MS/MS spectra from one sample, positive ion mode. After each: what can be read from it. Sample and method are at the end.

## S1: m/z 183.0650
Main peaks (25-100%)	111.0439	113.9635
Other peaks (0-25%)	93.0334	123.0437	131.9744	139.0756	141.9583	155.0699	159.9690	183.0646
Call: Ion C9H11O4+, likely [M+H]+ of C9H10O4; structure open. Likely class: Benzene and substituted derivatives. Estimated probability 0.94. Retention time: 10.6 min.
Structure candidates for C9H10O4 [M+H]+, most likely first: 3-Ethoxy-4-hydroxybenzoic acid, CCOc1cc(C(=O)O)ccc1O (24%); Ethyl 3,4-dihydroxybenzoate, CCOC(=O)c1ccc(O)c(O)c1 (6%); none of these (70%)
Peak formulas, by exact mass: 183.0646 precursor; 155.0699 C8H11O3+; 139.0756 C8H11O2+; 123.0437 C7H7O2+; 111.0439 C6H7O2+; 93.0334 C6H5O+

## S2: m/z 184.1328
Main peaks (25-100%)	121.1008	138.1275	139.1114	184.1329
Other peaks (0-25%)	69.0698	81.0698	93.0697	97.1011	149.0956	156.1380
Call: The ion is C10H18NO2+. Estimated probability 1.00. Retention time: 10.6 min.
Structure candidates, most likely first: azacycloundecane-2,11-dione, O=C1CCCCCCCCC(=O)N1 as [M+H]+ (8%); 10-amino-10-oxodecanoic acid, NC(=O)CCCCCCCCC(=O)O as [M+H-H2O]+ (5%); none of these (87%)
Peak formulas, by exact mass: 184.1329 precursor; 156.1380 C9H18NO+; 149.0956 C10H13O+; 139.1114 C9H15O+; 138.1275 C9H16N+; 121.1008 C9H13+; 97.1011 C7H13+; 93.0697 C7H9+; 81.0698 C6H9+; 69.0698 C5H9+

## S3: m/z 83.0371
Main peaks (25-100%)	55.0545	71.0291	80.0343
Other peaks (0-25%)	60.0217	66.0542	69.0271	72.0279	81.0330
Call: Unassigned. Retention time: 10.8 min.

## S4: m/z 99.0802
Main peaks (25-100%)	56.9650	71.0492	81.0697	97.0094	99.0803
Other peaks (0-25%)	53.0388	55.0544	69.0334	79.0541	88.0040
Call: Ion C6H11O+, likely [M+H]+ of C6H10O; structure open. Estimated probability 0.94. Retention time: 10.9 min.
Structure candidates for C6H10O [M+H]+, most likely first: Cyclohexanone, O=C1CCCCC1 (16%); 2,4-hexadien-1-ol, CC=CC=CCO (13%); 2,4-dimethylcyclobut-2-en-1-ol, CC1=CC(C)C1O (4%); none of these (67%)
Peak formulas, by exact mass: 99.0803 precursor; 81.0697 C6H9+; 71.0492 C4H7O+; 69.0334 C4H5O+; 55.0544 C4H7+; 53.0388 C4H5+

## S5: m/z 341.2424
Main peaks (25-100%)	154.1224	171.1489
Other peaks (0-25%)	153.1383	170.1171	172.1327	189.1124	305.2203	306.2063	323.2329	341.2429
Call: Ion C18H33N2O4+, likely [M+H]+ of C18H32N2O4; structure open. Estimated probability 0.88. Retention time: 11.0 min.
Peak formulas, by exact mass: 341.2429 precursor; 323.2329 C18H31N2O3+; 306.2063 C18H28NO3+; 189.1124 C9H17O4+; 171.1489 C9H19N2O+; 170.1171 C9H16NO2+; 154.1224 C9H16NO+; 153.1383 C9H17N2+

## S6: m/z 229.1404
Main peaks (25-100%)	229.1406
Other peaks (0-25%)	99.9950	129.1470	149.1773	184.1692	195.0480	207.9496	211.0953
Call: Unknown. Retention time: 11.1 min.

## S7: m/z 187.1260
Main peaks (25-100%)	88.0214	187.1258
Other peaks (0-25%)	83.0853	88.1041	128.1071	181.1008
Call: Ion C9H19N2S+, likely [M+H]+ of C9H18N2S; structure open. Estimated probability 0.92. Retention time: 11.1 min.
Structure candidates for C9H18N2S [M+H]+, most likely first: N,4-diethyl-4-methyl-1,3-thiazinan-2-imine, CCN=C1NC(C)(CC)CCS1 (4%); CSCC(N)=NC1CCCCC1 (in silico) (4%); 3-butyl-2,3,6,7-tetrahydro-1,4-thiazepin-5-amine, CCCCC1CSCCC(N)=N1 (3%); none of these (89%)
Peak formulas, by exact mass: 187.1258 precursor; 88.0214 C3H6NS+; 83.0853 C6H11+

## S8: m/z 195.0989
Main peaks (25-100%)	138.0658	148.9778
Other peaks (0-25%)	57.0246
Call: The ion is C9H16NaO3+. Another ion of the same compound would help confirm this. Estimated probability 0.98. Retention time: 11.4 min.

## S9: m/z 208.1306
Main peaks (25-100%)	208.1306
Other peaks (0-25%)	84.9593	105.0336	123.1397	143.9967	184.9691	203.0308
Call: No annotation. Retention time: 11.4 min.

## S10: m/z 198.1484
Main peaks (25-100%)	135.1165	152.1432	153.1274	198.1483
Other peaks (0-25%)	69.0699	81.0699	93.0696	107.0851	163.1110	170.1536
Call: The ion is C11H20NO2+. Estimated probability 1.00. Retention time: 11.5 min.
Structure candidates for C11H19NO2 [M+H]+, most likely first: azacyclododecane-2,12-dione, O=C1CCCCCCCCCC(=O)N1 (11%); none of these (89%)
Peak formulas, by exact mass: 198.1483 precursor; 170.1536 C10H20NO+; 163.1110 C11H15O+; 153.1274 C10H17O+; 152.1432 C10H18N+; 135.1165 C10H15+; 107.0851 C8H11+; 93.0696 C7H9+; 81.0699 C6H9+; 69.0699 C5H9+

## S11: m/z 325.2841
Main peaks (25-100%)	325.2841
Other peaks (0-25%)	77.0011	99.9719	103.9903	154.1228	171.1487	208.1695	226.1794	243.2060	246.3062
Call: The ion is C19H37N2O2+. Estimated probability 0.99. Retention time: 11.5 min.
Peak formulas, by exact mass: 325.2841 precursor; 243.2060 C13H27N2O2+; 226.1794 C13H24NO2+; 208.1695 C13H22NO+; 171.1487 C9H19N2O+; 154.1228 C9H16NO+

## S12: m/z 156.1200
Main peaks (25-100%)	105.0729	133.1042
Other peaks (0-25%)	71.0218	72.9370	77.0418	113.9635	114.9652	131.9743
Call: Not annotated. Retention time: 11.7 min.

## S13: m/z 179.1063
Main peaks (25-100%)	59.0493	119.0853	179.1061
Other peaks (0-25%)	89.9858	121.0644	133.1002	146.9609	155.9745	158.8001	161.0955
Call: The ion is C11H15O2+. Likely class: Organooxygen compounds. Estimated probability 1.00. Retention time: 11.8 min.
Peak formulas, by exact mass: 179.1061 precursor; 161.0955 C11H13O+; 133.1002 C10H13+; 121.0644 C8H9O+; 119.0853 C9H11+; 59.0493 C3H7O+

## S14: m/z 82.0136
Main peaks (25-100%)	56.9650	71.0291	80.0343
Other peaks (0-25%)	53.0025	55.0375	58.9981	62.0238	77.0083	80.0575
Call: No confident match or formula. Retention time: 11.8 min.

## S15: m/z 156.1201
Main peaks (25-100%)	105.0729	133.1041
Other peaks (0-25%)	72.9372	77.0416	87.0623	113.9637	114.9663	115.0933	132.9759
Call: Unassigned. Retention time: 11.8 min.

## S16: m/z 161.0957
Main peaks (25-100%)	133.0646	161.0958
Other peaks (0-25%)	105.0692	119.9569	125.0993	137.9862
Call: The ion is C11H13O+. Estimated probability 1.00. Retention time: 12.0 min.
Structure candidates for C11H14O2 [M+H-H2O]+, most likely first: Ethyl 3-phenylpropionate, CCOC(=O)CCc1ccccc1 (26%); none of these (74%)
Peak formulas, by exact mass: 161.0958 precursor; 133.0646 C9H9O+; 105.0692 C8H9+

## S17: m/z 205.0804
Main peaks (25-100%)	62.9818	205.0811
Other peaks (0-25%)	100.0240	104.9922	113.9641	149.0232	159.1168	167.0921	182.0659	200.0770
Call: No annotation. Retention time: 12.0 min.

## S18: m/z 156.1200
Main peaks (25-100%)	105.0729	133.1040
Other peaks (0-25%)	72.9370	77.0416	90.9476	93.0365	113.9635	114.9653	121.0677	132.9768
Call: No confident match or formula. Retention time: 12.1 min.

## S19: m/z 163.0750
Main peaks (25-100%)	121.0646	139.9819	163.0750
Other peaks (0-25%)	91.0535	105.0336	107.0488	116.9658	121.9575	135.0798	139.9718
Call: The ion is C10H11O2+. Estimated probability 1.00. Retention time: 12.2 min.
Peak formulas, by exact mass: 163.0750 precursor; 135.0798 C9H11O+; 121.0646 C8H9O+; 107.0488 C7H7O+; 105.0336 C7H5O+; 91.0535 C7H7+

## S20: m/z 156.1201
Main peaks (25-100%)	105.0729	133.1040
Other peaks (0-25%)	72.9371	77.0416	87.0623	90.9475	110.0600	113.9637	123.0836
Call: Not annotated. Retention time: 12.2 min.

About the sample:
Sample origin: Homo sapiens
Material: saliva
Method: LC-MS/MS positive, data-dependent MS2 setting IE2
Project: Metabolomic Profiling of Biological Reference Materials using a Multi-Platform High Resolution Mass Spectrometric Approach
Tags: Metabolomics, Biofluid
MassIVE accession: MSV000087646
